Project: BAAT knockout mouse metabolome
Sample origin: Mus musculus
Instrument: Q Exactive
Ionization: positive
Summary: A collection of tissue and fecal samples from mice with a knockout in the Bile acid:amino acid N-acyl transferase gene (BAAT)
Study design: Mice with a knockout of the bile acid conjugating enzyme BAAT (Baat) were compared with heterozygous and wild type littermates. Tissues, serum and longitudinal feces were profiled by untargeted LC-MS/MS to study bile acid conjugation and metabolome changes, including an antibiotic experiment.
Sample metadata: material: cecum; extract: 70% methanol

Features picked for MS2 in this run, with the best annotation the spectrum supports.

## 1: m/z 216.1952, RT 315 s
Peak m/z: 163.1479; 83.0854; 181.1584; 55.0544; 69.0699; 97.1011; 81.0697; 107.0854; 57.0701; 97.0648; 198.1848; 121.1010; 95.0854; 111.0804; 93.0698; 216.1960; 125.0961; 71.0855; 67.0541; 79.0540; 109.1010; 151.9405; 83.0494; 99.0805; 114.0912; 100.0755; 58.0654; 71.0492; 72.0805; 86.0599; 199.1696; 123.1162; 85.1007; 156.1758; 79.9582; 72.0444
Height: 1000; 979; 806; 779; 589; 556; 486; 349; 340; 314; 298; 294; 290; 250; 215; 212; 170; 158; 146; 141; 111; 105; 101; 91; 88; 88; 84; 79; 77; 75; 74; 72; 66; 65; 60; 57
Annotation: Ion formula C12H26NO2+; adduct and structure open. Class: Fatty Acyls. Confidence 1.00.

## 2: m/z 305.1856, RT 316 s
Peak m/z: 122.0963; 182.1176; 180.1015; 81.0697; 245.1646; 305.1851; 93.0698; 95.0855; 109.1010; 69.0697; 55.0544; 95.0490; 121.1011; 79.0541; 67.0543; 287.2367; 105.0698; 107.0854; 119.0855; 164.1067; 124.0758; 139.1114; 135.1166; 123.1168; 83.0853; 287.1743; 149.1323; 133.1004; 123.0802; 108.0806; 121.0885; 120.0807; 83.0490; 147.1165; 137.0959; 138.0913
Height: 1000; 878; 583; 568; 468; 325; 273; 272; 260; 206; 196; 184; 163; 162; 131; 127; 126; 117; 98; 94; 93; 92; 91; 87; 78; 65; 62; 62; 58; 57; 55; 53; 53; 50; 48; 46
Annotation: Best ion formula, uncertain: C17H25N2O3+. Confidence 0.58.

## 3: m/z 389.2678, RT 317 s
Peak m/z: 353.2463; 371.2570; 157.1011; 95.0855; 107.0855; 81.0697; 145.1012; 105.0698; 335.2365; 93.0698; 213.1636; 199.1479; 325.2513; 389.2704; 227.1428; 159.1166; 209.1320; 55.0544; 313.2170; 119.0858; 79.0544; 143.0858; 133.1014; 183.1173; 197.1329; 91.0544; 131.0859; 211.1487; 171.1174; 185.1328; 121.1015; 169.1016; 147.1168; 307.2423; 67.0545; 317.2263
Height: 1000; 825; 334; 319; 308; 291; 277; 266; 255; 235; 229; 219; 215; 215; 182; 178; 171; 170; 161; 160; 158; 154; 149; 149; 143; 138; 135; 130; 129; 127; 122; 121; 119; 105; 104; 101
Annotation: Ion formula C24H37O4+; adduct and structure open. Confidence 1.00.

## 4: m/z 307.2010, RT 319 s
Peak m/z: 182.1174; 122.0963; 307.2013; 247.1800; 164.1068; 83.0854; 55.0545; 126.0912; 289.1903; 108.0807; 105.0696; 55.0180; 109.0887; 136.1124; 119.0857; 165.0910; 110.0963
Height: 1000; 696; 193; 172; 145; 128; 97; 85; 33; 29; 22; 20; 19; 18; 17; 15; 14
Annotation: Best ion formula, uncertain: C17H27N2O3+. Confidence 0.51.

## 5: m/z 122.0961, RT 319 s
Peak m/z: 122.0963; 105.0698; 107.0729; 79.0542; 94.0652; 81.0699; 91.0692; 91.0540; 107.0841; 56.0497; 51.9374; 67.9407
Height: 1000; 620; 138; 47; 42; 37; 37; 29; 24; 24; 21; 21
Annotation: Ion formula C8H12N+; adduct and structure open. Confidence 1.00.

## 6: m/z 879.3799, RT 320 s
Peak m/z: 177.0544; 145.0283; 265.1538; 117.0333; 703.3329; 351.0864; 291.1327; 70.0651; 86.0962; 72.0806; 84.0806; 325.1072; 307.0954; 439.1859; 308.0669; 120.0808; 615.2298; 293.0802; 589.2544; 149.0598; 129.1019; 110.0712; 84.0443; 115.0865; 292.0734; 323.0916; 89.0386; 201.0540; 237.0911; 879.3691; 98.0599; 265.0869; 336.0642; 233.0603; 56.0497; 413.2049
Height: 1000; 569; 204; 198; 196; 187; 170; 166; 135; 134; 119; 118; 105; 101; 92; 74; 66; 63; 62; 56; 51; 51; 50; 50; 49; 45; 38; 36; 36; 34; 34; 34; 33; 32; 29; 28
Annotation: C48H55N4O12+; most likely C48H54N4O12 as [M+H]+. No structure assigned. Confidence 0.94.
Chance of each structure for C48H54N4O12 [M+H]+: COc1cc(C=CC(=O)NCCCCNC(=O)C=Cc2cc(OC)c3c(c2)C(C(=O)NCCCCNC(=O)C=Cc2ccc(O)c(OC)c2)C(c2ccc(O)c(OC)c2)O3)ccc1O (in silico) (14%); none of these (86%)

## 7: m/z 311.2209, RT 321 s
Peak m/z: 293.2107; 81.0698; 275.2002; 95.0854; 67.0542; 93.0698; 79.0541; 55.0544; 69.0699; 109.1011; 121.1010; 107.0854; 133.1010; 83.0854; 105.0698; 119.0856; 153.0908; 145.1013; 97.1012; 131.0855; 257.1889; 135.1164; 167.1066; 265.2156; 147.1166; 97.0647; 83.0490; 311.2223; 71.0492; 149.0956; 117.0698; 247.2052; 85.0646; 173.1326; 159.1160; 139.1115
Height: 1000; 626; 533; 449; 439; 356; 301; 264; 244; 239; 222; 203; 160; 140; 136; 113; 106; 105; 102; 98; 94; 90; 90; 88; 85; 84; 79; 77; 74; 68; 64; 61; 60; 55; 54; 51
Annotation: Ion formula C18H31O4+; adduct and structure open. Confidence 1.00.

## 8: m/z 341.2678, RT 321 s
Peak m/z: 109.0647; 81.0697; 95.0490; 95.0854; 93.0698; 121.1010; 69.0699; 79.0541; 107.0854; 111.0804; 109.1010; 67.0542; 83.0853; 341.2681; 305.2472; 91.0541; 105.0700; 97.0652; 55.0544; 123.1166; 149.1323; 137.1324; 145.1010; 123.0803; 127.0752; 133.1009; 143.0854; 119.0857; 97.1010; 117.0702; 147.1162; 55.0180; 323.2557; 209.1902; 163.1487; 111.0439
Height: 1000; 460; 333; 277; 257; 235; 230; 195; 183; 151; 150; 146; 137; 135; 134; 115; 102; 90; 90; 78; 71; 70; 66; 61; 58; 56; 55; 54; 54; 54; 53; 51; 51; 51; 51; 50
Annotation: Ion formula C20H37O4+; adduct and structure open. Confidence 1.00.
